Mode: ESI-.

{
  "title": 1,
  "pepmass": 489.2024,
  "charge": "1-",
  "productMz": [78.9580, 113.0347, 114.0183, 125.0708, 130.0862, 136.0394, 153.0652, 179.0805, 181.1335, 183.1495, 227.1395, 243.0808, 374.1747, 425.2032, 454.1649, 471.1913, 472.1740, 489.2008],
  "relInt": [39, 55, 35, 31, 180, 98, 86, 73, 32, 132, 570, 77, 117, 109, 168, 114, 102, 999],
  "annotation": ["", "C4H5N2O2-", "C4H4NO3-", "C6H9N2O-", "C6H12NO2-", "C7H6NO2-", "C7H9N2O2-", "C9H11N2O2-", "C10H17N2O-", "C10H19N2O-", "C11H19N2O3-", "", "", "", "C20H28N3O7S-", "C20H31N4O7S-", "C20H30N3O8S-", "C20H33N4O8S- (precursor)"]
}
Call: Likely formula C20H34N4O8S ([M-H]-, ion C20H33N4O8S-). Likely class: Polypeptides. Eluted at 171 s. Energy setting: 40.

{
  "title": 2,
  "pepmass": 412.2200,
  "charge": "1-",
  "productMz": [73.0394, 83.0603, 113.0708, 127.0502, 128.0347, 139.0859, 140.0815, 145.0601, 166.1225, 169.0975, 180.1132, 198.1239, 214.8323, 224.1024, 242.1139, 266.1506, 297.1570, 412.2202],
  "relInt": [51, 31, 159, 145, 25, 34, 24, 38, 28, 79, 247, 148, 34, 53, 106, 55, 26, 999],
  "annotation": ["C2H5N2O-", "C4H7N2-", "C5H9N2O-", "C5H7N2O2-", "C5H6NO3-", "C7H11N2O-", "C6H10N3O-", "C5H9N2O3-", "C10H16NO-", "C8H13N2O2-", "C9H14N3O-", "C9H16N3O2-", "", "C10H14N3O3-", "", "", "", "C18H30N5O6- (precursor)"]
}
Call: Likely formula C18H31N5O6 ([M-H]-, ion C18H30N5O6-). Likely class: Polypeptides. Eluted at 159 s. Energy setting: 40.

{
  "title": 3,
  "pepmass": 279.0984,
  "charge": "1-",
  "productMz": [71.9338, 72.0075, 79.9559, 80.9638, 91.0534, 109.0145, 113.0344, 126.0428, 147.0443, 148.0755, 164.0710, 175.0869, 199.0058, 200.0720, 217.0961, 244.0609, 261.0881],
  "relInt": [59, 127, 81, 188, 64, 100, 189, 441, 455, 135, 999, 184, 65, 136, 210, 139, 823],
  "annotation": ["", "C2H2NO2-", "", "", "C7H7- from *Cc1ccccc1", "C2H5O5-", "C4H5N2O2-", "", "C9H7O2- from *C(Cc1ccccc1)C(=O)O", "C9H10NO-", "C9H10NO2- from *NC(Cc1ccccc1)C(=O)O", "C10H11N2O-", "", "", "C12H13N2O2-", "C13H10NO4-", ""]
}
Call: C13H16N2O5, seen as [M-H]-. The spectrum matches Asp-Phe, c1ccccc1CC(NC(=O)C(N)CC(=O)O)C(=O)O (MSI level 2). Belongs to Organic acids and derivatives > Carboxylic acids and derivatives. Eluted at 157 s. Energy setting: 40.

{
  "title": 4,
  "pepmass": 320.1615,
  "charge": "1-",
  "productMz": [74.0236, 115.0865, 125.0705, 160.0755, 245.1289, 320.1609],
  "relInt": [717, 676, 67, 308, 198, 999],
  "annotation": ["C2H4NO2-", "C5H11N2O-", "C6H9N2O-", "C10H10NO-", "C14H17N2O2-", "C16H22N3O4- (precursor)"]
}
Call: The ion is C16H22N3O4-. Eluted at 165 s. Energy setting: 40.

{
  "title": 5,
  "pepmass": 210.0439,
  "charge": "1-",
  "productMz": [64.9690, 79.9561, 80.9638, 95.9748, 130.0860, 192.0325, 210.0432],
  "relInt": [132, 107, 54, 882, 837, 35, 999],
  "annotation": ["HO2S-", "", "HO3S-", "", "C6H12NO2-", "C6H10NO4S-", "C6H12NO5S- (precursor)"]
}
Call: Likely formula C6H13NO5S ([M-H]-, ion C6H12NO5S-). Eluted at 165 s. Energy setting: 40.
Chance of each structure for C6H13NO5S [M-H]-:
- 4-methyl-2-(sulfoamino)pentanoic acid, CC(C)CC(NS(=O)(=O)O)C(=O)O 0.30
- 3-methyl-2-(sulfoamino)pentanoic acid, CCC(C)C(NS(=O)(=O)O)C(=O)O 0.21
- other 0.49

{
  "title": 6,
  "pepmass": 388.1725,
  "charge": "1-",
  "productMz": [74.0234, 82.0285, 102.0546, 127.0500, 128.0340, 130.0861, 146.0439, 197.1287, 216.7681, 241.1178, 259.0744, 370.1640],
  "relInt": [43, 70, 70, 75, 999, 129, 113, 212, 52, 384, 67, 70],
  "annotation": ["C2H4NO2-", "C4H4NO-", "C4H8NO2-", "C5H7N2O2-", "C5H6NO3-", "C6H12NO2-", "C5H8NO4-", "C10H17N2O2-", "", "C11H17N2O4-", "", ""]
}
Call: The ion is C16H26N3O8-. Eluted at 164 s. Energy setting: 40.

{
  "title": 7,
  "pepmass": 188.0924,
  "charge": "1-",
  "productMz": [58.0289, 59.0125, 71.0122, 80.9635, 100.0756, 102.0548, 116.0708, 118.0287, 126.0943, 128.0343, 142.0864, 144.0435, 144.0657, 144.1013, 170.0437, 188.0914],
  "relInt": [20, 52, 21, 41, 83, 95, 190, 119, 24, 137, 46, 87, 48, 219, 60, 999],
  "annotation": ["C2H4NO-", "C2H3O2-", "C3H3O2-", "", "C5H10NO-", "C4H8NO2-", "C5H10NO2-", "C7H4NO-", "", "C5H6NO3-", "C7H12NO2-", "", "C6H10NO3-", "C7H14NO2-", "", "C8H14NO4- (precursor)"]
}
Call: The ion is C8H14NO4-. Eluted at 172 s. Energy setting: 40.

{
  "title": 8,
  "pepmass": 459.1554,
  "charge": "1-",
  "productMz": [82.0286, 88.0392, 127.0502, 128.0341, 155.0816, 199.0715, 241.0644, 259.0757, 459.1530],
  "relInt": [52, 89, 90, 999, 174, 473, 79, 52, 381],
  "annotation": ["C4H4NO-", "C3H6NO2-", "C5H7N2O2-", "C5H6NO3-", "C7H11N2O2-", "C8H11N2O4-", "", "", "C18H27N4O8S- (precursor)"]
}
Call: Likely formula C18H28N4O8S ([M-H]-, ion C18H27N4O8S-). Eluted at 175 s. Energy setting: 40.
Chance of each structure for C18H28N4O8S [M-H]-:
- CSCCC(NC(=O)C1CCC(=O)N1)C(=O)NC(CCC(=O)O)C(=O)NC(C)C(=O)O (in silico) 0.20
- other 0.80

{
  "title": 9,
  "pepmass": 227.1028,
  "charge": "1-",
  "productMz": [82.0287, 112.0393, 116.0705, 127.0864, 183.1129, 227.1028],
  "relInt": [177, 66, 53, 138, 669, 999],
  "annotation": ["C4H4NO-", "C5H6NO2-", "C5H10NO2-", "C6H11N2O-", "C9H15N2O2-", "C10H15N2O4- (precursor)"]
}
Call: The ion is C10H15N2O4-. Possibly formed in the source. Eluted at 159 s. Energy setting: 40.

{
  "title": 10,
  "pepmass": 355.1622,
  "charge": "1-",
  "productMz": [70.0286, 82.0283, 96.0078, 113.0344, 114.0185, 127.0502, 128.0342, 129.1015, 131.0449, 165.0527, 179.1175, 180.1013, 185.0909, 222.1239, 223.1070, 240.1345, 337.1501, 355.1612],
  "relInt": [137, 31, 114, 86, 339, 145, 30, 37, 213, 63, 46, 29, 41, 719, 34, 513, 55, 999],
  "annotation": ["C3H4NO-", "C4H4NO-", "C4H2NO2-", "C4H5N2O2-", "C4H4NO3-", "C5H7N2O2-", "C5H6NO3-", "C6H13N2O-", "C4H7N2O3-", "", "C10H15N2O-", "C10H14NO2-", "C8H13N2O3-", "C11H16N3O2-", "C11H15N2O3-", "", "C15H21N4O5-", "C15H23N4O6- (precursor)"]
}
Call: Likely formula C15H24N4O6 ([M-H]-, ion C15H23N4O6-). Eluted at 165 s. Energy setting: 40.
Chance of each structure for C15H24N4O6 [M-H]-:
- CCC(C)C(NC(=O)C1CCC(=O)N1)C(=O)NC(CC(N)=O)C(=O)O (in silico) 0.12
- other 0.88

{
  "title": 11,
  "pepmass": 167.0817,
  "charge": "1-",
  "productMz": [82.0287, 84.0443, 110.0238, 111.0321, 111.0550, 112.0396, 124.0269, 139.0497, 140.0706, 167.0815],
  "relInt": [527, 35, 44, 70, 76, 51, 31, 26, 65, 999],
  "annotation": ["C4H4NO-", "C4H6NO-", "C5H4NO2-", "", "C5H7N2O-", "C5H6NO2-", "", "C6H7N2O2-", "C7H10NO2-", "C8H11N2O2- (precursor)"]
}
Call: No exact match. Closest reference: Rolicyprine, O=C1CCC(C(=O)NC2CC2c2ccccc2)N1 ([M-H]- 243.1139), shifted by -76.0313 (-C6H4). Likely C8H12N2O2, observed as [M-H]-. The scaffold is a hypothesis. Eluted at 157 s. Energy setting: 40.

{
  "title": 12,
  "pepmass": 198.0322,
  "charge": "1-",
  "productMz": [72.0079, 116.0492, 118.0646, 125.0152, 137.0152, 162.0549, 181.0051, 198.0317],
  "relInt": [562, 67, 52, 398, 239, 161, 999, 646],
  "annotation": ["C2H2NO2-", "C8H6N-", "C8H8N-", "C7H6Cl-", "C8H6Cl-", "C9H8NO2-", "C9H6ClO2-", "C9H9ClNO2- (precursor)"]
}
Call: The ion is C9H9ClNO2-. Eluted at 159 s. Energy setting: 40.

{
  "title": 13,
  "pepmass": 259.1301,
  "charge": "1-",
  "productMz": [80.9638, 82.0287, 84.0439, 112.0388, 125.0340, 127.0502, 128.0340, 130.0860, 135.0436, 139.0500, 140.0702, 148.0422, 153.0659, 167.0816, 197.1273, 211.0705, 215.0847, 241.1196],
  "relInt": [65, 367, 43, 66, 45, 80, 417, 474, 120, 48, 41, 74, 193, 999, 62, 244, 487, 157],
  "annotation": ["", "C4H4NO-", "C4H6NO-", "C5H6NO2-", "C5H5N2O2-", "C5H7N2O2-", "C5H6NO3-", "C6H12NO2-", "C8H7O2-", "C6H7N2O2-", "C7H10NO2-", "", "C7H9N2O2-", "C8H11N2O2-", "C10H17N2O2-", "C9H11N2O4-", "", ""]
}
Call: The ion is C11H19N2O5-. Eluted at 172 s. Energy setting: 40.

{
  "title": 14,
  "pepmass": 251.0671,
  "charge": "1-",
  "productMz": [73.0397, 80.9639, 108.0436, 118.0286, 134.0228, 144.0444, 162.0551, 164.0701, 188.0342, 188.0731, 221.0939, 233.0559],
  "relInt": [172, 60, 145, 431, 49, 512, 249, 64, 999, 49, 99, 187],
  "annotation": ["C2H5N2O-", "", "C6H6NO-", "C7H4NO-", "C7H4NO2-", "C9H6NO-", "C9H8NO2-", "C9H10NO2-", "C10H6NO3-", "", "", "C11H9N2O4-"]
}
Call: Best ion formula, uncertain: C11H11N2O5-. Eluted at 159 s. Energy setting: 40.
Chance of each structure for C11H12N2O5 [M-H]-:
- 5-Hydroxy-N-formylkynurenine, NC(CC(=O)c1cc(O)ccc1NC=O)C(=O)O 0.34
- 4-(2-amino-5-hydroxyphenyl)-2-formamido-4-oxobutanoic acid, Nc1ccc(O)cc1C(=O)CC(NC=O)C(=O)O 0.12
- O=C1NC(=O)C(c2cc(CO)c(O)c(CO)c2)N1 0.04
- other 0.50

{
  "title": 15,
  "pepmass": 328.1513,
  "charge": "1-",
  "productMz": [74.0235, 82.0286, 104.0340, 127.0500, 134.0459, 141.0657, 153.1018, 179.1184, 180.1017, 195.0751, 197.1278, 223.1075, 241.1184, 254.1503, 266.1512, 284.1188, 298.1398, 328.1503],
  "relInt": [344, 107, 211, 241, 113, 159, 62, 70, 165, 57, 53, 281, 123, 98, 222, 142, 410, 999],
  "annotation": ["C2H4NO2-", "C4H4NO-", "C3H6NO3-", "C5H7N2O2-", "C4H8NO4-", "C6H9N2O2-", "C8H13N2O-", "C10H15N2O-", "C10H14NO2-", "C9H11N2O3-", "C10H17N2O2-", "C11H15N2O3-", "C11H17N2O4-", "", "", "", "C13H20N3O5-", "C14H22N3O6- (precursor)"]
}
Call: Likely formula C14H23N3O6 ([M-H]-, ion C14H22N3O6-). Eluted at 172 s. Energy setting: 40.

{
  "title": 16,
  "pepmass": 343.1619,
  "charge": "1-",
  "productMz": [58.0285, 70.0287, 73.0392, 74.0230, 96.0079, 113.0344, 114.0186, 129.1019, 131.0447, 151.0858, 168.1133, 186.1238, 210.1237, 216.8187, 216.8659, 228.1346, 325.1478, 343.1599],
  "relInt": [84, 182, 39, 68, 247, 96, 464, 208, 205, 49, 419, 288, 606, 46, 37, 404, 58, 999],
  "annotation": ["C2H4NO-", "C3H4NO-", "C2H5N2O-", "", "C4H2NO2-", "C4H5N2O2-", "C4H4NO3-", "C6H13N2O-", "C4H7N2O3-", "C8H11N2O-", "C8H14N3O-", "C8H16N3O2-", "C10H16N3O2-", "", "", "", "C14H21N4O5-", "C14H23N4O6- (precursor)"]
}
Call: Likely formula C14H24N4O6 ([M-H]-, ion C14H23N4O6-). Eluted at 157 s. Energy setting: 40.

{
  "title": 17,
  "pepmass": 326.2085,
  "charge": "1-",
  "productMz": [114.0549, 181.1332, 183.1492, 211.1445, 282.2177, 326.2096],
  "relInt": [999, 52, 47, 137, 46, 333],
  "annotation": ["C5H8NO2-", "C10H17N2O-", "C10H19N2O-", "C11H19N2O2-", "C15H28N3O2-", "C16H28N3O4- (precursor)"]
}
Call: Likely formula C16H29N3O4 ([M-H]-, ion C16H28N3O4-). Likely class: Carboxylic acids and derivatives. Eluted at 178 s. Energy setting: 40.

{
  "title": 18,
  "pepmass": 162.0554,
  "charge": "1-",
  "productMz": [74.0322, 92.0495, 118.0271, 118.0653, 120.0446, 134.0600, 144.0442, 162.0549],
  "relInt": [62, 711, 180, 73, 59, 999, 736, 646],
  "annotation": ["", "C6H6N-", "", "C8H8N-", "C7H6NO-", "C8H8NO-", "C9H6NO-", "C9H8NO2- (precursor)"]
}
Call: The ion is C9H8NO2-. Eluted at 167 s. Energy setting: 40.

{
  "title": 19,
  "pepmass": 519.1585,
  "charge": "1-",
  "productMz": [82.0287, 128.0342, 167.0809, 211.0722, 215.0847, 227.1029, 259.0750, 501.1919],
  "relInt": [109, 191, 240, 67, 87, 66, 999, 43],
  "annotation": ["C4H4NO-", "C5H6NO3-", "C8H11N2O2-", "", "", "C10H15N2O4-", "", ""]
}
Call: The ion is C20H31N4O8S2-. Another ion of the same compound would help confirm this. Eluted at 158 s. Energy setting: 40.

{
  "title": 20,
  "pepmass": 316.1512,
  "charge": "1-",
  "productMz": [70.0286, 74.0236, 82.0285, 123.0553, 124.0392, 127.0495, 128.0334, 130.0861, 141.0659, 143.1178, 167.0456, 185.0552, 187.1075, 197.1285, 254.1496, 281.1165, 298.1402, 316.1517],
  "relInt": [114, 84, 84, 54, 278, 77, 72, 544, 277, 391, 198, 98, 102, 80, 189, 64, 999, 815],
  "annotation": ["C3H4NO-", "C2H4NO2-", "C4H4NO-", "C6H7N2O-", "C6H6NO2-", "C5H7N2O2-", "C5H6NO3-", "C6H12NO2-", "C6H9N2O2-", "C7H15N2O-", "C7H7N2O3-", "C7H9N2O4-", "C8H15N2O3-", "C10H17N2O2-", "C12H20N3O3-", "", "C13H20N3O5-", "C13H22N3O6- (precursor)"]
}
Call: Likely formula C13H23N3O6 ([M-H]-, ion C13H22N3O6-). Eluted at 158 s. Energy setting: 40.

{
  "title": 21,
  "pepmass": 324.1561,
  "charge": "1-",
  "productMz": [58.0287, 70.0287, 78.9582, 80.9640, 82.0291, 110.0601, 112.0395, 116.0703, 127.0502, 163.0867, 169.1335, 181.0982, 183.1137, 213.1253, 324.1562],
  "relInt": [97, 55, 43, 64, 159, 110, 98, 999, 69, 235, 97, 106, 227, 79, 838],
  "annotation": ["C2H4NO-", "C3H4NO-", "", "", "C4H4NO-", "C6H8NO-", "C5H6NO2-", "C5H10NO2-", "C5H7N2O2-", "C9H11N2O-", "C9H17N2O-", "C9H13N2O2-", "C9H15N2O2-", "", "C15H22N3O5- (precursor)"]
}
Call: Likely formula C15H23N3O5 ([M-H]-, ion C15H22N3O5-). Likely class: Polypeptides. Eluted at 176 s. Energy setting: 40.
Chance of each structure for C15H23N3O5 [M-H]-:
- CC(C)C(NC(=O)C1CCCN1C(=O)C1CCC(=O)N1)C(=O)O (in silico) 0.22
- other 0.78

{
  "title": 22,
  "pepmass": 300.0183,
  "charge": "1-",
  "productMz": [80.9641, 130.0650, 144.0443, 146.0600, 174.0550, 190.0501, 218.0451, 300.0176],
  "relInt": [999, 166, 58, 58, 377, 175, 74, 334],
  "annotation": ["HO3S-", "C9H8N-", "C9H6NO-", "C9H8NO-", "C10H8NO2-", "C10H8NO3-", "C11H8NO4-", "C11H10NO7S- (precursor)"]
}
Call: Likely formula C11H11NO7S ([M-H]-, ion C11H10NO7S-). Eluted at 169 s. Energy setting: 40.

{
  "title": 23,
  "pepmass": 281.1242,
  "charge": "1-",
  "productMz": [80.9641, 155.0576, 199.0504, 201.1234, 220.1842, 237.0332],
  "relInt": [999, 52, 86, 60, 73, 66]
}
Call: No annotation. Eluted at 175 s. Energy setting: 40.

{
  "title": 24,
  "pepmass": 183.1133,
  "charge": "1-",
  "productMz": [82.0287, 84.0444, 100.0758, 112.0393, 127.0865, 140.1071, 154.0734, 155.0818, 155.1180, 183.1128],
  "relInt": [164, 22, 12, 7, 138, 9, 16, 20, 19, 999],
  "annotation": ["C4H4NO-", "C4H6NO-", "C5H10NO-", "C5H6NO2-", "C6H11N2O-", "C8H14NO-", "", "C7H11N2O2-", "C8H15N2O-", "C9H15N2O2- (precursor)"]
}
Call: The ion is C9H15N2O2-. Likely class: Carboxylic acids and derivatives. Possibly formed in the source. Eluted at 159 s. Energy setting: 40.

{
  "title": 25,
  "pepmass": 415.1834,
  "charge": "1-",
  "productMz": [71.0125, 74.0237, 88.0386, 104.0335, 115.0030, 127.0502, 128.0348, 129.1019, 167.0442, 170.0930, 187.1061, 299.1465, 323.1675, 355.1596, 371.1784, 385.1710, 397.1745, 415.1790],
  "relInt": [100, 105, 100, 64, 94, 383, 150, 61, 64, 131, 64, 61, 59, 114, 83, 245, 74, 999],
  "annotation": ["C3H3O2-", "C2H4NO2-", "C3H6NO2-", "C3H6NO3-", "C4H3O4-", "C5H7N2O2-", "C5H6NO3-", "C6H13N2O-", "C7H7N2O3-", "C7H12N3O2-", "C8H15N2O3-", "", "", "C15H23N4O6-", "", "C16H25N4O7-", "", "C17H27N4O8- (precursor)"]
}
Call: The ion is C17H27N4O8-. Another ion of the same compound would help confirm this. Eluted at 172 s. Energy setting: 40.

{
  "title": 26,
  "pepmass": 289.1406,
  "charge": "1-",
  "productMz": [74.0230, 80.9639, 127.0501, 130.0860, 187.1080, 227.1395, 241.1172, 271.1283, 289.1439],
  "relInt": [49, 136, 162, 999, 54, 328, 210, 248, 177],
  "annotation": ["C2H4NO2-", "", "C5H7N2O2-", "C6H12NO2-", "C8H15N2O3-", "C11H19N2O3-", "C11H17N2O4-", "C12H19N2O5-", ""]
}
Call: Likely formula C12H22N2O6 ([M-H]-, ion C12H21N2O6-). Eluted at 168 s. Energy setting: 40.

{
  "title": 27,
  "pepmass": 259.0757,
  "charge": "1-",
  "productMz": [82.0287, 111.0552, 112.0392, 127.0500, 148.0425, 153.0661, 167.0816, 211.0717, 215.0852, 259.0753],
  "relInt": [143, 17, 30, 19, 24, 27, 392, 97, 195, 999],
  "annotation": ["C4H4NO-", "C5H7N2O-", "C5H6NO2-", "C5H7N2O2-", "C5H10NO2S-", "C7H9N2O2-", "C8H11N2O2-", "C9H11N2O4-", "C9H15N2O2S-", "C10H15N2O4S- (precursor)"]
}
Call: The ion is C10H15N2O4S-. Eluted at 158 s. Energy setting: 40.

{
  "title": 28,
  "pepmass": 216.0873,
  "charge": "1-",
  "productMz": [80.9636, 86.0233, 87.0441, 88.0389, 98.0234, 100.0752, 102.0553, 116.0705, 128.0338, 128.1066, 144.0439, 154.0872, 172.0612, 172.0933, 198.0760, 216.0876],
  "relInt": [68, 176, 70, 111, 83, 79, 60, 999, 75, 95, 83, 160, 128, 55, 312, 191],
  "annotation": ["", "C3H4NO2-", "C4H7O2-", "C3H6NO2-", "C4H4NO2-", "C5H10NO-", "C4H8NO2-", "C5H10NO2-", "C5H6NO3-", "C7H14NO-", "C9H6NO-", "C8H12NO2-", "C7H10NO4-", "", "C9H12NO4-", "C9H14NO5- (precursor)"]
}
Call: Likely formula C9H15NO5 ([M-H]-, ion C9H14NO5-). Likely class: Carboxylic acids and derivatives. Eluted at 171 s. Energy setting: 40.
Chance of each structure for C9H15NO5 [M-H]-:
- 2-(3-carboxypropanoylamino)-3-methylbutanoic acid, CC(C)C(NC(=O)CCC(=O)O)C(=O)O 0.49
- other 0.51

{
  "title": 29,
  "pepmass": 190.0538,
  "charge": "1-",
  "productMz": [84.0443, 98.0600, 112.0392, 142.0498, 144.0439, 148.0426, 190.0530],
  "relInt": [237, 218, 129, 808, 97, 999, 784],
  "annotation": ["C4H6NO-", "C5H8NO-", "C5H6NO2-", "C6H8NO3-", "", "C5H10NO2S-", "C7H12NO3S- (precursor)"]
}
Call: Putatively N-acetyl-dl-methionine (C7H13NO3S, [M-H]-): CSCCC(N=C(C)O)C(=O)O. Compound class: Organic acids and derivatives / Carboxylic acids and derivatives. Eluted at 161 s. Energy setting: 40.
